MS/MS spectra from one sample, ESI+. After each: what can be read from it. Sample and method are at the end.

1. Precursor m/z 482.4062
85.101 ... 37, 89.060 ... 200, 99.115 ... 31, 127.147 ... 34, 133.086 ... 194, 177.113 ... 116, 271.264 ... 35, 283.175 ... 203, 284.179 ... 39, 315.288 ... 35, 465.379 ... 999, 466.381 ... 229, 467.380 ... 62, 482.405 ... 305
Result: Likely formula C25H52O7 ([M+NH4]+, ion C25H56NO7+). Class: Organooxygen compounds. Estimated probability 0.90. tR 6.7 min.
Peaks: 283.175 = C12H27O7+; 465.379 = C25H53O7+; 482.405 = C25H56NO7+ (precursor)
Possible structures for C25H52O7 [M+NH4]+ (probability): CCCCCCCCCCCCCOCCOCCOCCOCCOCCOCCO (0.33); CC(C)CCCCCCCCCCOCCOCCOCCOCCOCCOCCO (0.15); none of these (0.52)

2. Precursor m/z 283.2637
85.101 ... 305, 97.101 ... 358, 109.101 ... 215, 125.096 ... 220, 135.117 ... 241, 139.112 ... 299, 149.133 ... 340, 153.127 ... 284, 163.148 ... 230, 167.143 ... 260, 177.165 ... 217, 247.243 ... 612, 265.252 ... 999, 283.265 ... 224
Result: The ion is C18H35O2+. Estimated probability 1.00. tR 6.3 min.
Peaks: 85.101 = C6H13+; 97.101 = C7H13+; 109.101 = C8H13+; 125.096 = C8H13O+; 135.117 = C10H15+; 139.112 = C9H15O+; 149.133 = C11H17+; 153.127 = C10H17O+; 167.143 = C11H19O+; 247.243 = C18H31+; 265.252 = C18H33O+; 283.265 = C18H35O2+ (precursor)

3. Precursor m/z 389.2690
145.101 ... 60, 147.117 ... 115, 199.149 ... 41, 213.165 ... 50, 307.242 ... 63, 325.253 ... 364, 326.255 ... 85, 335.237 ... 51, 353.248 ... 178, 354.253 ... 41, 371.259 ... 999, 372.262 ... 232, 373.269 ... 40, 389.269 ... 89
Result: The ion is C24H37O4+. Class: Steroids and steroid derivatives. Estimated probability 1.00. tR 5.0 min.
Peaks: 145.101 = C11H13+; 147.117 = C11H15+; 199.149 = C15H19+; 213.165 = C16H21+; 307.242 = C23H31+; 325.253 = C23H33O+; 335.237 = C24H31O+; 353.248 = C24H33O2+; 371.259 = C24H35O3+; 389.269 = C24H37O4+ (precursor)

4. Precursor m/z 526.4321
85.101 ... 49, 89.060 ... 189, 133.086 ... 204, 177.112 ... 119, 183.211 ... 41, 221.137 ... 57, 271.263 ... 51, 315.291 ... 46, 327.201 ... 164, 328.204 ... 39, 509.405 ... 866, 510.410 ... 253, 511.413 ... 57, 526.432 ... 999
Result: Likely formula C27H56O8 ([M+NH4]+, ion C27H60NO8+). Class: Organooxygen compounds. Estimated probability 0.92. tR 6.7 min.
Peaks: 85.101 = C6H13+; 183.211 = C13H27+; 271.263 = C17H35O2+; 327.201 = C14H31O8+; 509.405 = C27H57O8+; 526.432 = C27H60NO8+ (precursor)
Possible structures for C27H56O8 [M+NH4]+ (probability): CCCCCCCCCCCCCOCCOCCOCCOCCOCCOCCOCCO (0.23); CC(C)CCCCCCCCCCOCCOCCOCCOCCOCCOCCOCCO (0.16); none of these (0.61)

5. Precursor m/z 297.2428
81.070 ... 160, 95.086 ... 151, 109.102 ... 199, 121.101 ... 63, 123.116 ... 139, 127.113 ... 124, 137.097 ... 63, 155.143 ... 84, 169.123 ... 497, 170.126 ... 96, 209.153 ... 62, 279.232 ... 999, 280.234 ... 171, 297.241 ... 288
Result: The ion is C18H33O3+. Estimated probability 1.00. tR 6.2 min.
Peaks: 81.070 = C6H9+; 95.086 = C7H11+; 109.102 = C8H13+; 121.101 = C9H13+; 123.116 = C9H15+; 127.113 = C8H15O+; 137.097 = C9H13O+; 155.143 = C10H19O+; 169.123 = C10H17O2+; 209.153 = C13H21O2+; 279.232 = C18H31O2+; 297.241 = C18H33O3+ (precursor)

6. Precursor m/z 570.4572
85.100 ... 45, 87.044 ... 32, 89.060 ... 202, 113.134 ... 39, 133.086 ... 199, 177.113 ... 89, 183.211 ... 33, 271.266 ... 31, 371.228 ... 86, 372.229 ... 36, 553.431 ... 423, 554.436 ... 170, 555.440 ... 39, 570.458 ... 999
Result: Likely formula C29H60O9 ([M+NH4]+, ion C29H64NO9+). Class: Organooxygen compounds. Estimated probability 0.96. tR 6.6 min.
Peaks: 85.100 = C6H13+; 87.044 = C4H7O2+; 89.060 = C4H9O2+; 113.134 = C8H17+; 133.086 = C6H13O3+; 177.113 = C8H17O4+; 183.211 = C13H27+; 371.228 = C16H35O9+; 553.431 = C29H61O9+; 570.458 = C29H64NO9+ (precursor)
Possible structures for C29H60O9 [M+NH4]+ (probability): CCCCCCCCCCCCCOCCOCCOCCOCCOCCOCCOCCOCCO (0.33); CC(C)CCCCCCCCCCOCCOCCOCCOCCOCCOCCOCCOCCO (0.07); none of these (0.60)

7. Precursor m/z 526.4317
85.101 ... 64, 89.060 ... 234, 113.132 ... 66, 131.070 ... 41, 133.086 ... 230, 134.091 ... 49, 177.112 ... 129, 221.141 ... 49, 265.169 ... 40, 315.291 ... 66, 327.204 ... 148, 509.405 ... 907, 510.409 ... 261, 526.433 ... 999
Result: Likely formula C27H56O8 ([M+NH4]+, ion C27H60NO8+). Class: Organooxygen compounds. Estimated probability 0.90. tR 6.5 min.
Peaks: 85.101 = C6H13+; 113.132 = C8H17+; 131.070 = C6H11O3+; 509.405 = C27H57O8+; 526.433 = C27H60NO8+ (precursor)
Possible structures for C27H56O8 [M+NH4]+ (probability): CCCCCCCCCCCCCOCCOCCOCCOCCOCCOCCOCCO (0.23); CC(C)CCCCCCCCCCOCCOCCOCCOCCOCCOCCOCCO (0.16); none of these (0.61)

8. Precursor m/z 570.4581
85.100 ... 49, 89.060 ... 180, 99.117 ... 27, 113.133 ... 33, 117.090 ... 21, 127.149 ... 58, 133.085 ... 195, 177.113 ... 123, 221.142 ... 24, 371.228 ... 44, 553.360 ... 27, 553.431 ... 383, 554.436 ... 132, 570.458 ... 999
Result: Likely formula C29H60O9 ([M+NH4]+, ion C29H64NO9+). Class: Organooxygen compounds. Estimated probability 0.94. tR 6.5 min.
Peaks: 85.100 = C6H13+; 89.060 = C4H9O2+; 99.117 = C7H15+; 113.133 = C8H17+; 117.090 = C6H13O2+; 127.149 = C9H19+; 133.085 = C6H13O3+; 177.113 = C8H17O4+; 371.228 = C16H35O9+; 553.431 = C29H61O9+; 570.458 = C29H64NO9+ (precursor)
Possible structures for C29H60O9 [M+NH4]+ (probability): CCCCCCCCCCCCCOCCOCCOCCOCCOCCOCCOCCOCCO (0.33); CC(C)CCCCCCCCCCOCCOCCOCCOCCOCCOCCOCCOCCO (0.07); none of these (0.60)

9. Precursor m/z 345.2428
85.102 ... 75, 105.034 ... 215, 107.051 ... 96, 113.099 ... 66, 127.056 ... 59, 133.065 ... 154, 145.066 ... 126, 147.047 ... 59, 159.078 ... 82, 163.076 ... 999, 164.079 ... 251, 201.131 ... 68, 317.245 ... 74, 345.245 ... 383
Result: The ion is C22H33O3+. Estimated probability 0.98. tR 5.9 min.
Peaks: 85.102 = C6H13+; 105.034 = C7H5O+; 133.065 = C9H9O+; 163.076 = C10H11O2+; 345.245 = C22H33O3+ (precursor)

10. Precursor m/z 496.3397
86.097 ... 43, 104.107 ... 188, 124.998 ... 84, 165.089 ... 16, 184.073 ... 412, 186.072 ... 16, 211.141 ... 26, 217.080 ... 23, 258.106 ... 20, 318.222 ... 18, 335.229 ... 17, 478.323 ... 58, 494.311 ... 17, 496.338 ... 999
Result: Fragments are those of a lysophosphatidylcholine. Mass fits LPC 16:0, C24H50NO7P, as [M+H]+. tR 5.7 min.
Peaks: 86.097 = C5H12N+; 104.107 = C5H14NO+; 184.073 = C5H15NO4P+; 496.338 = C24H51NO7P+ (precursor)

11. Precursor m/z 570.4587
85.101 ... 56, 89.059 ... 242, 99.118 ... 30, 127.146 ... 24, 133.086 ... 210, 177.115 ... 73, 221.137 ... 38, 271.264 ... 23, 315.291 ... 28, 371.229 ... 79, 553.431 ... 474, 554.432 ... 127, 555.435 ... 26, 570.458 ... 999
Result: Likely formula C29H60O9 ([M+NH4]+, ion C29H64NO9+). Class: Organooxygen compounds. Estimated probability 0.97. tR 6.7 min.
Peaks: 85.101 = C6H13+; 89.059 = C4H9O2+; 133.086 = C6H13O3+; 177.115 = C11H15NO+•; 221.137 = C10H21O5+; 271.264 = C17H35O2+; 371.229 = C16H35O9+; 553.431 = C29H61O9+
Possible structures for C29H60O9 [M+NH4]+ (probability): CCCCCCCCCCCCCOCCOCCOCCOCCOCCOCCOCCOCCO (0.33); CC(C)CCCCCCCCCCOCCOCCOCCOCCOCCOCCOCCOCCO (0.07); none of these (0.60)

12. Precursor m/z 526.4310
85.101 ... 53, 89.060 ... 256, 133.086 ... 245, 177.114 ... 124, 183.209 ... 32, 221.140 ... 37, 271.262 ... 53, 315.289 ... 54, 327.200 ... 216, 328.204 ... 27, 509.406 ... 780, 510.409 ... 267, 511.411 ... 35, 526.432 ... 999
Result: Likely formula C27H56O8 ([M+NH4]+, ion C27H60NO8+). Class: Organooxygen compounds. Estimated probability 0.92. tR 6.7 min.
Peaks: 85.101 = C6H13+; 271.262 = C17H35O2+; 509.406 = C27H57O8+; 526.432 = C27H60NO8+ (precursor)
Possible structures for C27H56O8 [M+NH4]+ (probability): CCCCCCCCCCCCCOCCOCCOCCOCCOCCOCCOCCO (0.23); CC(C)CCCCCCCCCCOCCOCCOCCOCCOCCOCCOCCO (0.16); none of these (0.61)

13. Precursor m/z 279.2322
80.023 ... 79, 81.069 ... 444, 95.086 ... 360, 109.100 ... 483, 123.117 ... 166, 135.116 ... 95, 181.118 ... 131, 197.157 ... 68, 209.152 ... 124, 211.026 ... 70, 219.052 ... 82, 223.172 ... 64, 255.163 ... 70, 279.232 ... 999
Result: The ion is C18H31O2+. Estimated probability 0.99. tR 5.7 min.
Peaks: 81.069 = C6H9+; 95.086 = C7H11+; 109.100 = C8H13+; 123.117 = C9H15+; 135.116 = C10H15+; 279.232 = C18H31O2+ (precursor)

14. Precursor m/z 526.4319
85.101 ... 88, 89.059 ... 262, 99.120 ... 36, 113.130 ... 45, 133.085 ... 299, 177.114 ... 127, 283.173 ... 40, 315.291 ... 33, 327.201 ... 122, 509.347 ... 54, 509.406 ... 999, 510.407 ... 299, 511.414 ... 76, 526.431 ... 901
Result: Likely formula C27H56O8 ([M+NH4]+, ion C27H60NO8+). Class: Organooxygen compounds. Estimated probability 0.90. tR 6.5 min.
Peaks: 85.101 = C6H13+; 327.201 = C14H31O8+; 509.406 = C27H57O8+; 526.431 = C27H60NO8+ (precursor)
Possible structures for C27H56O8 [M+NH4]+ (probability): CCCCCCCCCCCCCOCCOCCOCCOCCOCCOCCOCCO (0.23); CC(C)CCCCCCCCCCOCCOCCOCCOCCOCCOCCOCCO (0.16); none of these (0.61)

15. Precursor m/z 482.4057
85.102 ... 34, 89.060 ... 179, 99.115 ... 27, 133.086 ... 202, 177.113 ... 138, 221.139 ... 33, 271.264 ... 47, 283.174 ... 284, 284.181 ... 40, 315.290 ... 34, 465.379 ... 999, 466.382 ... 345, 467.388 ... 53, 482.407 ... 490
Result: Likely formula C25H52O7 ([M+NH4]+, ion C25H56NO7+). Class: Organooxygen compounds. Estimated probability 0.90. tR 6.7 min.
Peaks: 283.174 = C12H27O7+; 465.379 = C25H53O7+; 482.407 = C25H56NO7+ (precursor)
Possible structures for C25H52O7 [M+NH4]+ (probability): CCCCCCCCCCCCCOCCOCCOCCOCCOCCOCCO (0.33); CC(C)CCCCCCCCCCOCCOCCOCCOCCOCCOCCO (0.15); none of these (0.52)

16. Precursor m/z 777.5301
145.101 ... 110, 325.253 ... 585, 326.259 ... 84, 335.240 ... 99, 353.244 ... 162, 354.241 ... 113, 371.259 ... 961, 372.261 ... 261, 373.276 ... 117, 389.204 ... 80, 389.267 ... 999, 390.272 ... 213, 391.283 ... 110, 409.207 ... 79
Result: The ion is C48H73O8+. Class: Steroids and steroid derivatives. Estimated probability 1.00. tR 5.0 min.
Peaks: 145.101 = C11H13+; 325.253 = C23H33O+; 354.241 = C20H34O5+•; 371.259 = C24H35O3+; 373.276 = C24H37O3+; 389.267 = C24H37O4+; 391.283 = C24H39O4+

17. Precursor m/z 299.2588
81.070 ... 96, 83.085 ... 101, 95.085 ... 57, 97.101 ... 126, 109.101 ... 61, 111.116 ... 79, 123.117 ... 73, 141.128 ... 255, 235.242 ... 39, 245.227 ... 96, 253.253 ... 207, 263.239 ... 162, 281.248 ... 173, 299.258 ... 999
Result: The ion is C18H35O3+. Class: Fatty Acyls. Estimated probability 1.00. tR 6.5 min.
Peaks: 81.070 = C6H9+; 83.085 = C6H11+; 95.085 = C7H11+; 97.101 = C7H13+; 109.101 = C8H13+; 111.116 = C8H15+; 123.117 = C9H15+; 141.128 = C9H17O+; 235.242 = C17H31+; 245.227 = C18H29+; 253.253 = C17H33O+; 281.248 = C18H33O2+; 299.258 = C18H35O3+ (precursor)

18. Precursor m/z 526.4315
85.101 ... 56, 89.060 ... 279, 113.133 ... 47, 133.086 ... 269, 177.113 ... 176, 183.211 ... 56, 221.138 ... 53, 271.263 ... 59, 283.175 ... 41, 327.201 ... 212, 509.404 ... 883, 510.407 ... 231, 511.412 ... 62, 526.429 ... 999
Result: Likely formula C27H56O8 ([M+NH4]+, ion C27H60NO8+). Class: Organooxygen compounds. Estimated probability 0.91. tR 6.6 min.
Peaks: 85.101 = C6H13+; 113.133 = C8H17+; 183.211 = C13H27+; 271.263 = C17H35O2+; 283.175 = C12H27O7+; 327.201 = C14H31O8+; 509.404 = C27H57O8+; 526.429 = C27H60NO8+ (precursor)
Possible structures for C27H56O8 [M+NH4]+ (probability): CCCCCCCCCCCCCOCCOCCOCCOCCOCCOCCOCCO (0.23); CC(C)CCCCCCCCCCOCCOCCOCCOCCOCCOCCOCCO (0.16); none of these (0.61)

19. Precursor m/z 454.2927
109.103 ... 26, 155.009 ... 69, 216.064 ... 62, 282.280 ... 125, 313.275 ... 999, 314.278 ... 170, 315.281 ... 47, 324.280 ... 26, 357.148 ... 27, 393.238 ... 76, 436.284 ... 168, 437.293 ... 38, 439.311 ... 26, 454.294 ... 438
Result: LPE 16:0, C21H44NO7P, [M+H]+; lysophosphatidylethanolamine by its class-specific fragments. tR 5.7 min.
Peaks: 216.064 = C5H15NO6P+; 282.280 = C18H36NO+; 313.275 = C19H37O3+; 436.284 = C21H43NO6P+; 454.294 = C21H45NO7P+ (precursor)

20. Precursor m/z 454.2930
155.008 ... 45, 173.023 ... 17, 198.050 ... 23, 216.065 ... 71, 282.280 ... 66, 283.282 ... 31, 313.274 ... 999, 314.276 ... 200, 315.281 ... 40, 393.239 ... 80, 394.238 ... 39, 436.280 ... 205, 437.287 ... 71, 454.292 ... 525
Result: LPE 16:0, C21H44NO7P, [M+H]+; lysophosphatidylethanolamine by its class-specific fragments. tR 5.7 min.
Peaks: 282.280 = C18H36NO+; 313.274 = C19H37O3+; 393.239 = C19H38O6P+; 454.292 = C21H45NO7P+ (precursor)

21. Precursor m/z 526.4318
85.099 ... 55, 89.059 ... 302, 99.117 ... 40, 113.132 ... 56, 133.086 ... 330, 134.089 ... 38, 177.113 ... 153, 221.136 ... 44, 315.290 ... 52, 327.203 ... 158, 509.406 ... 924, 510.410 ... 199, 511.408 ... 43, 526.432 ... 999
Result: Likely formula C27H56O8 ([M+NH4]+, ion C27H60NO8+). Class: Organooxygen compounds. Estimated probability 0.91. tR 6.5 min.
Peaks: 99.117 = C7H15+; 113.132 = C8H17+; 327.203 = C14H31O8+; 509.406 = C27H57O8+; 526.432 = C27H60NO8+ (precursor)
Possible structures for C27H56O8 [M+NH4]+ (probability): CCCCCCCCCCCCCOCCOCCOCCOCCOCCOCCOCCO (0.23); CC(C)CCCCCCCCCCOCCOCCOCCOCCOCCOCCOCCO (0.16); none of these (0.61)

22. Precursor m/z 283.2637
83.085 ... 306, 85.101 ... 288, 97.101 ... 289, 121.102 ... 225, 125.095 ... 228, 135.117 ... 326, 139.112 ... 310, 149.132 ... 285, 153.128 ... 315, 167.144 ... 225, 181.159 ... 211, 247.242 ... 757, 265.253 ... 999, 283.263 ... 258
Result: The ion is C18H35O2+. Estimated probability 1.00. tR 6.4 min.
Peaks: 83.085 = C6H11+; 85.101 = C6H13+; 97.101 = C7H13+; 121.102 = C9H13+; 135.117 = C10H15+; 139.112 = C9H15O+; 149.132 = C11H17+; 153.128 = C10H17O+; 167.144 = C11H19O+; 181.159 = C12H21O+; 247.242 = C18H31+; 265.253 = C18H33O+; 283.263 = C18H35O2+ (precursor)

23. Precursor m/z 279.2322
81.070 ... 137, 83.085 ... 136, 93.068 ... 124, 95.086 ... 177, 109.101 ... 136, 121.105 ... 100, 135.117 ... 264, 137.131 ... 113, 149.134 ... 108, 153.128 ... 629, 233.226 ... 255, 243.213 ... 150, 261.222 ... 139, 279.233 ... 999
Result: The ion is C18H31O2+. Estimated probability 1.00. tR 6.3 min.
Peaks: 81.070 = C6H9+; 83.085 = C6H11+; 95.086 = C7H11+; 109.101 = C8H13+; 135.117 = C10H15+; 153.128 = C10H17O+; 233.226 = C17H29+; 261.222 = C18H29O+; 279.233 = C18H31O2+ (precursor)

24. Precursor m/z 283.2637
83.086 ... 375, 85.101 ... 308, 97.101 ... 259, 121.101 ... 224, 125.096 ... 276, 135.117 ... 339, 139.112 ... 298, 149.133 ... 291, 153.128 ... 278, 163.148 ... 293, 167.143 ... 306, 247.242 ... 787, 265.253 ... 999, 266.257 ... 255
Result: The ion is C18H35O2+. Estimated probability 1.00. tR 6.4 min.
Peaks: 83.086 = C6H11+; 85.101 = C6H13+; 97.101 = C7H13+; 121.101 = C9H13+; 125.096 = C8H13O+; 135.117 = C10H15+; 139.112 = C9H15O+; 149.133 = C11H17+; 153.128 = C10H17O+; 167.143 = C11H19O+; 247.242 = C18H31+; 265.253 = C18H33O+

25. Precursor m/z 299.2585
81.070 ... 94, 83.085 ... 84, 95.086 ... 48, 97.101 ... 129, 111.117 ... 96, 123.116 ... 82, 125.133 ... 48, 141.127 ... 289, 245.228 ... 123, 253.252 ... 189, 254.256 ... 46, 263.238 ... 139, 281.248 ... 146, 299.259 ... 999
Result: The ion is C18H35O3+. Class: Fatty Acyls. Estimated probability 1.00. tR 6.5 min.
Peaks: 81.070 = C6H9+; 83.085 = C6H11+; 95.086 = C7H11+; 97.101 = C7H13+; 111.117 = C8H15+; 123.116 = C9H15+; 125.133 = C9H17+; 141.127 = C9H17O+; 245.228 = C18H29+; 253.252 = C17H33O+; 263.238 = C18H31O+; 281.248 = C18H33O2+; 299.259 = C18H35O3+ (precursor)

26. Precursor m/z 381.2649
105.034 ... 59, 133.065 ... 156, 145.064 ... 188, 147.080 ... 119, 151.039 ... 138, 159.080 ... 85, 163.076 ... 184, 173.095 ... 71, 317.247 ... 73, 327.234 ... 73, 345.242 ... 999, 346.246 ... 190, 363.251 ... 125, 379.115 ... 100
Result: Likely formula C22H36O5 ([M+H]+, ion C22H37O5+). Class: Fatty Acyls. Estimated probability 0.95. tR 5.9 min.
Peaks: 105.034 = C7H5O+; 133.065 = C9H9O+; 145.064 = C10H9O+; 147.080 = C10H11O+; 151.039 = C8H7O3+; 159.080 = C11H11O+; 163.076 = C10H11O2+; 173.095 = C12H13O+; 317.247 = C21H33O2+; 345.242 = C22H33O3+
Possible structures for C22H36O5 [M+H]+ (probability): 2-(8,9-dihydroxypentadecyl)-6-hydroxybenzoic acid, CCCCCCC(O)C(O)CCCCCCCc1cccc(O)c1C(=O)O (in silico) (0.07); Phanerosporic acid, CC(O)CCCCCCCCCCCCCc1cc(O)cc(O)c1C(=O)O (0.04); none of these (0.89)

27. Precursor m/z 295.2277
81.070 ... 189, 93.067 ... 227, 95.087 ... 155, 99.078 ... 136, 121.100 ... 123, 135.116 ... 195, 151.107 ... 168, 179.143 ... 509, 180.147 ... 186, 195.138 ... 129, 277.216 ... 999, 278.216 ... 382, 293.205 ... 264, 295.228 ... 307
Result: The ion is C18H31O3+. Estimated probability 1.00. tR 5.9 min.
Peaks: 81.070 = C6H9+; 135.116 = C10H15+; 179.143 = C12H19O+; 195.138 = C12H19O2+; 277.216 = C18H29O2+; 295.228 = C18H31O3+ (precursor)

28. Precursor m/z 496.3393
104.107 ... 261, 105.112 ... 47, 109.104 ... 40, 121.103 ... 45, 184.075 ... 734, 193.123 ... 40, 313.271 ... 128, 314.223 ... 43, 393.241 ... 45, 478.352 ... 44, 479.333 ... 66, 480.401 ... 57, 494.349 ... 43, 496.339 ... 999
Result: [M+H]+ of LPC 16:0, C24H50NO7P (rule-based lipid annotation). tR 5.7 min.
Peaks: 104.107 = C5H14NO+; 193.123 = C12H17O2+; 393.241 = C19H38O6P+; 496.339 = C24H51NO7P+ (precursor)

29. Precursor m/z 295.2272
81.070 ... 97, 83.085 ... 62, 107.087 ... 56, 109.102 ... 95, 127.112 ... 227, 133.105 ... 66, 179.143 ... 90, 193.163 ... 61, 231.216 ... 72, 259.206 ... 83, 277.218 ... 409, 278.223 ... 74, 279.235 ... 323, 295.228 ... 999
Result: The ion is C18H31O3+. Estimated probability 1.00. tR 5.2 min.
Peaks: 81.070 = C6H9+; 83.085 = C6H11+; 109.102 = C8H13+; 127.112 = C8H15O+; 179.143 = C12H19O+; 259.206 = C18H27O+; 277.218 = C18H29O2+; 295.228 = C18H31O3+ (precursor)

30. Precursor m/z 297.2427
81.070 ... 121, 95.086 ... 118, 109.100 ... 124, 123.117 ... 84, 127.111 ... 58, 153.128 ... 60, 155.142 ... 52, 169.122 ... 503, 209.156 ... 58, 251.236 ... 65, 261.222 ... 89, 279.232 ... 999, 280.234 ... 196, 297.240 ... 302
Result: The ion is C18H33O3+. Estimated probability 1.00. tR 6.2 min.
Peaks: 81.070 = C6H9+; 95.086 = C7H11+; 109.100 = C8H13+; 123.117 = C9H15+; 127.111 = C8H15O+; 153.128 = C10H17O+; 155.142 = C10H19O+; 169.122 = C10H17O2+; 261.222 = C18H29O+; 279.232 = C18H31O2+; 297.240 = C18H33O3+ (precursor)

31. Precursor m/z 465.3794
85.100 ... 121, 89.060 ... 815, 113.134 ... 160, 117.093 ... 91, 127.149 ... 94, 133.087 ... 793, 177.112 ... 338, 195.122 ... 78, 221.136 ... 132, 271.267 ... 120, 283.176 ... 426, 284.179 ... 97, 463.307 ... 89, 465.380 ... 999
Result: Likely formula C25H52O7 ([M+H]+, ion C25H53O7+). Estimated probability 0.97. tR 6.7 min.
Peaks: 127.149 = C9H19+; 195.122 = C8H19O5+; 283.176 = C12H27O7+; 465.380 = C25H53O7+ (precursor)
Possible structures for C25H52O7 [M+H]+ (probability): CCCCCCCCCCCCCOCCOCCOCCOCCOCCOCCO (0.34); CC(C)CCCCCCCCCCOCCOCCOCCOCCOCCOCCO (0.13); none of these (0.53)

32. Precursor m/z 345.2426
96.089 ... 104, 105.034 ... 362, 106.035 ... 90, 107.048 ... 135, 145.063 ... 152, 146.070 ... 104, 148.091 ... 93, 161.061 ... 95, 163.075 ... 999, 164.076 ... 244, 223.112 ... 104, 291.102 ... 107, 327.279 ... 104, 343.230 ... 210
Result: The ion is C22H33O3+. Estimated probability 0.98. tR 5.7 min.
Peaks: 105.034 = C7H5O+; 163.075 = C10H11O2+

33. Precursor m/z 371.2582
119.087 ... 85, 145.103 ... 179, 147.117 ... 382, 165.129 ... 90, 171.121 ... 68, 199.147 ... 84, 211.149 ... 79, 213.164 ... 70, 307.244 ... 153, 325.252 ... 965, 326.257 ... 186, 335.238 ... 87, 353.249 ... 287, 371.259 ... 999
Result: The ion is C24H35O3+. Class: Steroids and steroid derivatives. Estimated probability 1.00. tR 5.0 min.
Peaks: 119.087 = C9H11+; 147.117 = C11H15+; 211.149 = C16H19+; 213.164 = C16H21+; 307.244 = C23H31+; 325.252 = C23H33O+; 335.238 = C24H31O+; 353.249 = C24H33O2+; 371.259 = C24H35O3+ (precursor)

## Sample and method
Organism: Homo sapiens
Mass spectrometer: maXis
Run details: material: feces
Data set: Danone fermentation study
Repository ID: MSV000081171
